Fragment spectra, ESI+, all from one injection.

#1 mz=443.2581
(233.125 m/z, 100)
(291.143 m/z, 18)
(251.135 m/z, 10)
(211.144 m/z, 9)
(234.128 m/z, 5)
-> Ion formula C22H36N4NaO4+; adduct and structure open. Estimated probability 0.97. RT 3.4 min.
Assigned peaks: 233.125: C11H18N2NaO2+

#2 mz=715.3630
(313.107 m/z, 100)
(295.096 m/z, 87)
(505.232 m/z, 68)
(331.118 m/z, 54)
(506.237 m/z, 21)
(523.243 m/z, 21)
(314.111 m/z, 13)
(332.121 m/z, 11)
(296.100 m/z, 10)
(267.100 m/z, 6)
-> Unknown. RT 3.6 min.

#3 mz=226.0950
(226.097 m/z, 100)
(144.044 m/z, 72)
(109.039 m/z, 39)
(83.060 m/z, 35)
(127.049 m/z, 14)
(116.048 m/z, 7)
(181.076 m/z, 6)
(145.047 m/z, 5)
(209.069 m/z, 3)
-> C13H12N3O+; most likely C13H11N3O as [M+H]+. No structure assigned. Class: Indoles and derivatives. Estimated probability 1.00. RT 3.6 min.
Assigned peaks: 226.097: C13H12N3O+ precursor; 181.076: C12H9N2+; 144.044: C9H6NO+; 116.048: C8H6N+; 109.039: C5H5N2O+; 83.060: C4H7N2+
Chance of each structure for C13H11N3O [M+H]+: 1H-indol-3-yl-(1-methylimidazol-2-yl)methanone, Cn1ccnc1C(=O)c1c[nH]c2ccccc12, p=0.10; none of these, p=0.90

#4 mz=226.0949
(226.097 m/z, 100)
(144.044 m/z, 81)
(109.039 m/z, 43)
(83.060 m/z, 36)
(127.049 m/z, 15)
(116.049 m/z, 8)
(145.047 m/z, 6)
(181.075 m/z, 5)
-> C13H12N3O+; most likely C13H11N3O as [M+H]+. No structure assigned. Class: Indoles and derivatives. Estimated probability 1.00. RT 3.6 min.
Assigned peaks: 226.097: C13H12N3O+ precursor; 181.075: C12H9N2+; 144.044: C9H6NO+; 116.049: C8H6N+; 109.039: C5H5N2O+; 83.060: C4H7N2+
Chance of each structure for C13H11N3O [M+H]+: 1H-indol-3-yl-(1-methylimidazol-2-yl)methanone, Cn1ccnc1C(=O)c1c[nH]c2ccccc12, p=0.10; none of these, p=0.90

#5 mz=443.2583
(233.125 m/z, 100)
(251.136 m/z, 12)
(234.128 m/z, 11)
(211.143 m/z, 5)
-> Ion formula C22H36N4NaO4+; adduct and structure open. Estimated probability 0.97. RT 3.7 min.
Assigned peaks: 251.136: C11H20N2NaO3+; 233.125: C11H18N2NaO2+; 211.143: C11H19N2O2+

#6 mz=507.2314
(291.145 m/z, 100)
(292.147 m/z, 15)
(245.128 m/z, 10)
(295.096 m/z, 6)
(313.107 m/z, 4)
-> Not annotated. RT 3.7 min.

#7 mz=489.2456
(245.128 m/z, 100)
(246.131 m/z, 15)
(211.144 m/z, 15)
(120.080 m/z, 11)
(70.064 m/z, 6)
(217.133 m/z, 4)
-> Ion formula C28H33N4O4+; adduct and structure open. Estimated probability 1.00. RT 3.7 min.
Assigned peaks: 245.128: C14H17N2O2+; 217.133: C13H17N2O+; 211.144: C11H19N2O2+; 120.080: C8H10N+; 70.064: C4H8N+

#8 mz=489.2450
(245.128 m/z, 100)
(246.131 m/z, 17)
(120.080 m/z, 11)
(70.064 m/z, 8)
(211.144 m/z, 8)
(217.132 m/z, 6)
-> Ion formula C28H33N4O4+; adduct and structure open. Estimated probability 1.00. RT 3.7 min.
Assigned peaks: 245.128: C14H17N2O2+; 217.132: C13H17N2O+; 211.144: C11H19N2O2+; 120.080: C8H10N+; 70.064: C4H8N+

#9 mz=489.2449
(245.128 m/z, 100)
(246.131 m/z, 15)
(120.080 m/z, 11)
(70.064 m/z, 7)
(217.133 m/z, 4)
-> Ion formula C28H33N4O4+; adduct and structure open. Class: Carboxylic acids and derivatives. Estimated probability 1.00. RT 3.7 min.
Assigned peaks: 245.128: C14H17N2O2+; 217.133: C13H17N2O+; 120.080: C8H10N+; 70.064: C4H8N+

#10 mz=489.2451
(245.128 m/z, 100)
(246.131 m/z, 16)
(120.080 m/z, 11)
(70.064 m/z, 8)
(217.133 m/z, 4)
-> Ion formula C28H33N4O4+; adduct and structure open. Class: Carboxylic acids and derivatives. Estimated probability 1.00. RT 3.8 min.
Assigned peaks: 245.128: C14H17N2O2+; 217.133: C13H17N2O+; 120.080: C8H10N+; 70.064: C4H8N+

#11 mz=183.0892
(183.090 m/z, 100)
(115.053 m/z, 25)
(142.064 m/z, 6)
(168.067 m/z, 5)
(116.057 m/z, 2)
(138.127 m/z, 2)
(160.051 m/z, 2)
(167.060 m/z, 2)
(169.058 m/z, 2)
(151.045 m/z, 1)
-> Best structure, with high confidence: Harman, Cc1nccc2c1[nH]c1ccccc12 (C12H10N2, [M+H]+). Class: Harmala alkaloids. Estimated probability 0.91. RT 3.9 min.
Assigned peaks: 183.090: C12H11N2+ precursor; 168.067: C11H8N2+•; 167.060: C11H7N2+; 142.064: C10H8N+; 115.053: C9H7+
Chance of each structure for C12H10N2 [M+H]+: Harman, Cc1nccc2c1[nH]c1ccccc12, p=0.91; none of these, p=0.09

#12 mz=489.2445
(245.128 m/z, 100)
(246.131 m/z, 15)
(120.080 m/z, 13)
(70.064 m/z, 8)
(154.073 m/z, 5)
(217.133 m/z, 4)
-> Ion formula C28H33N4O4+; adduct and structure open. Class: Carboxylic acids and derivatives. Estimated probability 1.00. RT 4.0 min.
Assigned peaks: 245.128: C14H17N2O2+; 217.133: C13H17N2O+; 120.080: C8H10N+; 70.064: C4H8N+

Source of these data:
Species: Burkholderia
MS platform: impact
Extract: ethyl acetate
Time: 48 h
Genotype: hmgA variant
Strain: Burkholderia cenocepacia J2315 hmgA variant
Medium: LB
Dataset: Burkholderia trimethoprim LB
Tags: Burkholderia, Trimethoprim
Repository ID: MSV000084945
